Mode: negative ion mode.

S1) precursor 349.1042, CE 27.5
strong (>30%): 59.0138 [C2H3O2-] 164.0354 [C8H6NO3-] 190.0876 [C11H12NO2-] 191.0464 [C9H7N2O3-] 218.1188 [C13H16NO2-] 233.0933 [C12H13N2O3-] 259.0724 [C13H11N2O4- loss of C3H6O3] 287.1042 [C15H15N2O4- loss of CH2O3] 331.0937 [C16H15N2O6- loss of H2O] 349.1039 [C16H17N2O7- precursor]
medium (5-30%): 71.0139 [C3H3O2-] 73.0294 [C3H5O2-] 82.0300 [C4H4NO-] 85.0294 [C4H5O2-] 89.0247 [C3H5O3-] 101.0247 [C4H5O3-] 106.0300 [C6H4NO-] 113.0245 [C5H5O3-] 138.0565 [C7H8NO2-] 163.0512 [C8H7N2O2-] 169.0871 [C9H13O3-] 202.0874 [C12H12NO2-] 214.9988 217.0625 [C11H9N2O3-] 230.0213 231.0761 244.0492 [C12H8N2O4-•] 244.0982 [C14H14NO3-] 245.0459 [C13H9O5-] 245.0932 [C13H13N2O3-] 261.1248 [C14H17N2O3- loss of C2O4] 271.0722 [C14H11N2O4- loss of C2H6O3] 275.0199 [C13H7O7- loss of C3H10N2] 277.0831 [C13H13N2O5- loss of C3H4O2] 290.0428 305.1146 [C15H17N2O5- loss of CO2]
Interpretation: Likely formula C16H18N2O7 ([M-H]-, ion C16H17N2O7-). Estimated probability 0.98.

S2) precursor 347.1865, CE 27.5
strong (>30%): 261.0769 [C14H13O5- loss of C6H14] 347.1864 [C20H27O5- precursor]
medium (5-30%): 111.0454 [C6H7O2-] 123.0818 [C8H11O-] 151.0766 [C9H11O2-] 152.0116 [C7H4O4-•] 194.0585 [C10H10O4-•] 195.0666 [C10H11O4-] 209.0817 [C11H13O4-] 221.0819 [C12H13O4-] 233.0825 [C13H13O4-] 304.1315 [C17H20O5-•]
weak (<5%): 109.0659 [C7H9O-] 111.0089 [C5H3O3-] 124.0166 167.0713 [C9H11O3-] 177.0924 [C11H13O2-] 179.1075 [C11H15O2-] 205.1599 [C14H21O-] 208.0740 246.0524 262.0801 303.0866
Interpretation: Likely formula C20H28O5 ([M-H]-, ion C20H27O5-). Estimated probability 0.99.
Chance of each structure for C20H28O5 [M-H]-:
- Empetrikarinol A, CC(C)=CCCC1(C)Oc2c(c(O)cc(O)c2C(=O)C(C)C)CC1O: 0.07
- CC(C)C(=O)c1c(O)cc(O)c2c1OC(C)(C)C1CCC(C)(O)C1C2: 0.07
- something else: 0.86

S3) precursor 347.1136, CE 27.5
strong (>30%): 151.0038 152.0116 [C7H4O4-•] 167.0350 [C8H7O4-]
medium (5-30%): 111.0090 [C5H3O3-] 123.0088 149.0247 [C8H5O3-] 164.0481 [C9H8O3-•] 166.0272 [C8H6O4-•] 179.0716 [C10H11O3-] 347.1142 [C18H19O7- precursor]
Interpretation: Likely formula C18H20O7 ([M-H]-, ion C18H19O7-). Estimated probability 0.94.

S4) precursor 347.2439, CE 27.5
strong (>30%): 347.2439 [C18H35O6- precursor]
medium (5-30%): 201.1132 [C10H17O4-] 215.1291 [C11H19O4-] 329.2336 [C18H33O5- loss of H2O]
weak (<5%): 58.0059 59.0137 [C2H3O2-] 71.0138 [C3H3O2-] 71.0503 [C4H7O-] 73.0295 [C3H5O2-] 97.0656 [C6H9O-] 99.0815 [C6H11O-] 121.0666 [C8H9O-] 123.0816 [C8H11O-] 125.0976 [C8H13O-] 127.1128 [C8H15O-] 139.1129 [C9H15O-] 143.1079 [C8H15O2-] 149.0247 152.0118 155.1080 [C9H15O2-] 157.1231 [C9H17O2-] 164.0480 167.0350 167.0710 [C9H11O3-] 171.0302 171.1026 [C9H15O3-] 179.0715 [C10H11O3-] 181.1238 [C11H17O2-] 189.0564 197.1179 199.1343 [C11H19O3-] 217.1457 [C11H21O4-] 303.1608 309.2057 311.2231 [C18H31O4- loss of 2 H2O] 327.2166
Interpretation: Likely formula C18H36O6 ([M-H]-, ion C18H35O6-). Class: Fatty Acyls. Estimated probability 0.94.
Chance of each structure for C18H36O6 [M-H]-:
- 9,10,12,13-Tetrahydroxyoctadecanoic acid, CCCCCC(O)C(O)CC(O)C(O)CCCCCCCC(=O)O: 0.50
- something else: 0.50

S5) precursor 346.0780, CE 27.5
strong (>30%): 169.0017 184.0252 [C7H6NO5-]
medium (5-30%): 139.0039 167.9939 346.0778 [C13H16NO10- precursor]
weak (<5%): 96.9603
Interpretation: Likely formula C13H17NO10 ([M-H]-, ion C13H16NO10-). Class: Organooxygen compounds. Estimated probability 0.99.
Chance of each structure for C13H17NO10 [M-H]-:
- COc1cc([N+](=O)[O-])cc(OC2OC(CO)C(O)C(O)C2O)c1O (in silico): 0.06
- COc1cc([N+](=O)[O-])cc(O)c1OC1OC(CO)C(O)C(O)C1O (in silico): 0.04
- something else: 0.90

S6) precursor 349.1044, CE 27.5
strong (>30%): 164.0354 [C8H6NO3-] 190.0878 [C11H12NO2-] 218.1188 [C13H16NO2-] 233.0934 [C12H13N2O3-] 259.0724 [C13H11N2O4- loss of C3H6O3] 287.1041 [C15H15N2O4- loss of CH2O3] 331.0941 [C16H15N2O6- loss of H2O] 349.1043 [C16H17N2O7- precursor]
medium (5-30%): 59.0138 [C2H3O2-] 71.0139 [C3H3O2-] 82.0299 [C4H4NO-] 85.0293 [C4H5O2-] 89.0247 [C3H5O3-] 101.0246 [C4H5O3-] 106.0305 [C6H4NO-] 113.0245 [C5H5O3-] 138.0563 [C7H8NO2-] 191.0463 [C9H7N2O3-] 191.0829 [C10H11N2O2-] 202.0872 [C12H12NO2-] 217.0618 [C11H9N2O3-] 231.0773 [C12H11N2O3-] 234.0964 244.0490 [C12H8N2O4-•] 244.0979 [C14H14NO3-] 245.0933 [C13H13N2O3-] 258.0648 261.1244 [C14H17N2O3- loss of C2O4] 271.0724 [C14H11N2O4- loss of C2H6O3] 275.0199 [C13H7O7- loss of C3H10N2] 277.0836 [C13H13N2O5- loss of C3H4O2] 305.1146 [C15H17N2O5- loss of CO2] 331.1308 332.0966
weak (<5%): 73.0294 [C3H5O2-] 288.1086
Interpretation: Likely formula C16H18N2O7 ([M-H]-, ion C16H17N2O7-). Estimated probability 0.99.

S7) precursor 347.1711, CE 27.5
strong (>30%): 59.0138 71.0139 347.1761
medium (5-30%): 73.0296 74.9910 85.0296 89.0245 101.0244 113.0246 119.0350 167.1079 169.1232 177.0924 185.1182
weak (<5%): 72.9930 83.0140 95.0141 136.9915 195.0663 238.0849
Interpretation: Unknown.

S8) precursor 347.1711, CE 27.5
strong (>30%): 59.0138 [C2H3O2-] 71.0139 [C3H3O2-] 108.0218 [C6H4O2-•] 347.1715 [C16H27O8- precursor]
medium (5-30%): 73.0295 [C3H5O2-] 85.0297 [C4H5O2-] 89.0245 [C3H5O3-] 101.0245 [C4H5O3-] 113.0243 [C5H5O3-] 119.0351 [C4H7O4-] 123.0453 [C7H7O2-] 167.1078 [C10H15O2-] 177.0559 [C10H9O3-] 185.1184 [C10H17O3-] 191.0349 205.0507 223.0610
weak (<5%): 58.0058 72.9930 [C2HO3-] 83.0138 [C4H3O2-] 95.0140 [C5H3O2-] 109.0296 [C6H5O2-] 123.0093 149.0608 [C9H9O2-] 155.1078 [C9H15O2-] 193.0505 197.0093 329.1035
Interpretation: Likely formula C16H28O8 ([M-H]-, ion C16H27O8-). Estimated probability 0.99.

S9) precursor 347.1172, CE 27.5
strong (>30%): 120.9967 [C3H5O3S-] 347.1172 [C15H23O7S- precursor]
medium (5-30%): 87.0089 [C3H3O3-] 137.0973 [C9H13O-] 145.1023 [C11H13-] 225.1133 [C12H17O4-] 259.1009 [C12H19O4S- loss of C3H4O3]
weak (<5%): 59.0137 [C2H3O2-] 71.9159 83.0506 [C5H7O-] 84.9877 96.9595 [HO4S-] 102.9861 [C3H3O2S-] 119.0866 [C9H11-] 125.0249 [C6H5O3-] 137.0239 [C7H5O3-] 163.1136 [C11H15O-] 169.0139 [C7H5O5-] 195.9180 285.0387 309.1696
Interpretation: Ion formula C15H23O7S-; adduct and structure open. Estimated probability 1.00.

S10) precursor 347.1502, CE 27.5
strong (>30%): 347.1497 [C19H23O6- precursor]
medium (5-30%): 135.0454 [C8H7O2-] 161.0609 [C10H9O2-] 180.0793 [C10H12O3-•] 181.0871 [C10H13O3-] 192.0793 [C11H12O3-•] 193.0870 [C11H13O3-] 194.0586 [C10H10O4-•] 314.1166 [C18H18O5-•] 317.1395 [C18H21O5- loss of CH2O] 329.1400 [C19H21O5- loss of H2O]
weak (<5%): 59.0136 71.0137 74.9909 83.0503 96.9601 101.0244 109.0295 [C6H5O2-] 121.0297 [C7H5O2-] 122.0380 [C7H6O2-•] 123.0454 [C7H7O2-] 134.0369 136.0524 [C8H8O2-•] 136.9913 137.0243 [C7H5O3-] 145.0506 147.0452 [C9H7O2-] 149.0610 [C9H9O2-] 151.0399 [C8H7O3-] 163.0400 [C9H7O3-] 166.0636 167.0714 [C9H11O3-] 182.0580 209.0816 [C11H13O4-] 212.0686 [C10H12O5-•] 318.1427
Interpretation: Level 3: related to the [M-H]- ion of Tetrahydrodehydrodiconiferyl alcohol, COc1cc(CC(CO)c2cc(CCCO)cc(OC)c2O)ccc1O, with -CH2 (-14.0157 Da). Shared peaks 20, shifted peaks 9. Likely C19H24O6, observed as [M-H]-. The formula is firmer than the structure.

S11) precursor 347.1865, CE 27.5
strong (>30%): 261.1132 [C15H17O4- loss of C5H10O] 347.1857 [C20H27O5- precursor]
medium (5-30%): 85.0659 [C5H9O-] 111.0453 [C6H7O2-] 191.0712 [C11H11O3-] 209.0820 [C11H13O4-]
weak (<5%): 123.0819 [C8H11O-] 139.0408 [C7H7O3-] 147.0814 [C10H11O-] 165.0916 [C10H13O2-] 208.0739 210.0827 215.1077 [C14H15O2-] 217.1230 [C14H17O2-] 221.0822 [C12H13O4-] 233.0812 235.0967 243.1024 [C15H15O3-] 262.1157 277.1447 [C16H21O4- loss of C4H6O] 303.2242 305.1396 [C17H21O5- loss of C3H6]
Interpretation: Ion formula C20H27O5-; adduct and structure open. Estimated probability 1.00.

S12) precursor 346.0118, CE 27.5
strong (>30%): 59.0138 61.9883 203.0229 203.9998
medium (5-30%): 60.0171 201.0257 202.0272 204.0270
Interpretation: No confident match or formula.

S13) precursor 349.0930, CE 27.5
strong (>30%): 287.0927 [C16H15O5- loss of CH2O3]
medium (5-30%): 111.0089 [C5H3O3-] 111.0453 [C6H7O2-] 137.0244 [C7H5O3-] 139.0038 189.0558 [C11H9O3-] 241.0875 [C15H13O3-] 246.0534 248.0692 [C13H12O5-•] 249.0769 [C13H13O5-] 259.0975 [C15H15O4- loss of C2H2O4] 272.0694 277.1083 [C15H17O5- loss of C2O3] 288.0958 305.1032 [C16H17O6- loss of CO2] 331.0825 [C17H15O7- loss of H2O] 349.0930 [C17H17O8- precursor]
weak (<5%): 193.0502 [C10H9O4-] 221.0821 [C12H13O4-]
Interpretation: Likely formula C17H18O8 ([M-H]-, ion C17H17O8-). Estimated probability 0.99.

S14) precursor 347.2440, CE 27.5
strong (>30%): 347.2440 [C18H35O6- precursor]
medium (5-30%): 199.1341 [C11H19O3-] 201.1133 [C10H17O4-] 215.1290 [C11H19O4-] 329.2334 [C18H33O5- loss of H2O]
weak (<5%): 57.0344 [C3H5O-] 58.0060 59.0137 [C2H3O2-] 71.0502 [C4H7O-] 73.0295 [C3H5O2-] 96.9604 99.0815 [C6H11O-] 123.0815 [C8H11O-] 125.0976 [C8H13O-] 127.1129 [C8H15O-] 137.0974 [C9H13O-] 141.0927 [C8H13O2-] 143.1078 [C8H15O2-] 155.1078 [C9H15O2-] 157.1239 [C9H17O2-] 167.0349 171.1026 [C9H15O3-] 181.1235 [C11H17O2-] 197.1189 199.0970 199.1502 [C15H19-] 217.1447 [C11H21O4-] 239.1427 285.0020 293.2137 303.1556 309.2063 311.2232 [C18H31O4- loss of 2 H2O] 327.2179 328.9960 330.2381
Interpretation: Likely formula C18H36O6 ([M-H]-, ion C18H35O6-). Class: Fatty Acyls. Estimated probability 0.94.
Chance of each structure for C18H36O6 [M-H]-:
- 9,10,12,13-Tetrahydroxyoctadecanoic acid, CCCCCC(O)C(O)CC(O)C(O)CCCCCCCC(=O)O: 0.50
- something else: 0.50

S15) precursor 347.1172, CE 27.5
strong (>30%): 96.9602 [HO4S-] 347.1170 [C15H23O7S- precursor]
medium (5-30%): 95.0503 [C6H7O-] 152.0720 155.1080 [C9H15O2-] 205.1598 [C14H21O-] 267.1606 [C15H23O4- loss of SO3] 303.0987
weak (<5%): 139.0764 [C8H11O2-]
Interpretation: Likely formula C15H24O7S ([M-H]-, ion C15H23O7S-). Class: Prenol lipids. Estimated probability 0.99.

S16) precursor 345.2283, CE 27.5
strong (>30%): 345.2281 [C18H33O6- precursor]
medium (5-30%): 247.2068 [C17H27O- loss of CH6O5] 265.2173 [C17H29O2- loss of CH4O4] 291.1966 [C18H27O3- loss of 3 H2O] 309.2072 [C18H29O4- loss of 2 H2O] 327.2176 [C18H31O5- loss of H2O]
weak (<5%): 57.0345 [C3H5O-] 69.0103 83.0502 [C5H7O-] 125.0972 [C8H13O-] 127.1130 [C8H15O-] 137.0972 [C9H13O-] 139.1131 [C9H15O-] 155.1079 [C9H15O2-] 169.0508 [C8H9O4-] 171.1029 [C9H15O3-] 201.1128 [C10H17O4-] 248.2100 266.2204 273.1869 [C18H25O2- loss of H8O4] 283.2272 301.2379 [C17H33O4- loss of CO2] 310.2114 328.2209
Interpretation: Likely formula C18H34O6 ([M-H]-, ion C18H33O6-). Class: Fatty Acyls. Estimated probability 0.98.
Chance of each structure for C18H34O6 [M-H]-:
- Phloionic acid, O=C(O)CCCCCCCC(O)C(O)CCCCCCCC(=O)O: 0.30
- O=C(O)CCCCCCCCC(O)C(O)CCCCCCC(=O)O (in silico): 0.03
- something else: 0.67

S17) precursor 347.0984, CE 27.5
strong (>30%): 59.0137 [C2H3O2-] 74.9911 123.0090 136.9915 138.0326 [C7H6O3-•] 139.0401 [C7H7O3-] 209.0820 [C11H13O4-]
medium (5-30%): 57.0596 61.9882 71.0139 [C3H3O2-] 72.9933 [C2HO3-] 78.9592 85.0298 [C4H5O2-] 87.0087 [C3H3O3-] 89.9990 110.0245 113.0244 [C5H5O3-] 120.9968 159.7971 161.0457 [C6H9O5-] 179.0346 [C9H7O4-] 194.0591 [C10H10O4-•] 206.0956 [C12H14O3-•] 210.0834 223.1199 267.1102 271.3214 301.0922 [C13H17O8- loss of CH2O2]
Interpretation: Ion formula C14H19O10-; adduct and structure open. Estimated probability 1.00.

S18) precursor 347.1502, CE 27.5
strong (>30%): 347.1497 [C19H23O6- precursor]
medium (5-30%): 135.0454 [C8H7O2-] 161.0609 [C10H9O2-] 180.0793 [C10H12O3-•] 181.0871 [C10H13O3-] 192.0793 [C11H12O3-•] 193.0870 [C11H13O3-] 194.0586 [C10H10O4-•] 314.1166 [C18H18O5-•] 317.1395 [C18H21O5- loss of CH2O] 329.1400 [C19H21O5- loss of H2O]
weak (<5%): 59.0136 71.0137 74.9909 83.0503 96.9601 101.0244 109.0295 [C6H5O2-] 121.0297 [C7H5O2-] 122.0380 [C7H6O2-•] 123.0454 [C7H7O2-] 134.0369 136.0524 [C8H8O2-•] 136.9913 137.0243 [C7H5O3-] 145.0506 147.0452 [C9H7O2-] 149.0610 [C9H9O2-] 151.0399 [C8H7O3-] 163.0400 [C9H7O3-] 166.0636 167.0714 [C9H11O3-] 182.0580 209.0816 [C11H13O4-] 212.0686 [C10H12O5-•] 318.1427
Interpretation: Level 3: related to the [M-H]- ion of Tetrahydrodehydrodiconiferyl alcohol, COc1cc(CC(CO)c2cc(CCCO)cc(OC)c2O)ccc1O, with -CH2 (-14.0157 Da). 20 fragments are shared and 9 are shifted. Ion C19H23O6-, neutral C19H24O6. The link is tentative.

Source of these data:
Organism listed for the study: Callistemon rigidus
MS platform: Q Exactive
Dataset: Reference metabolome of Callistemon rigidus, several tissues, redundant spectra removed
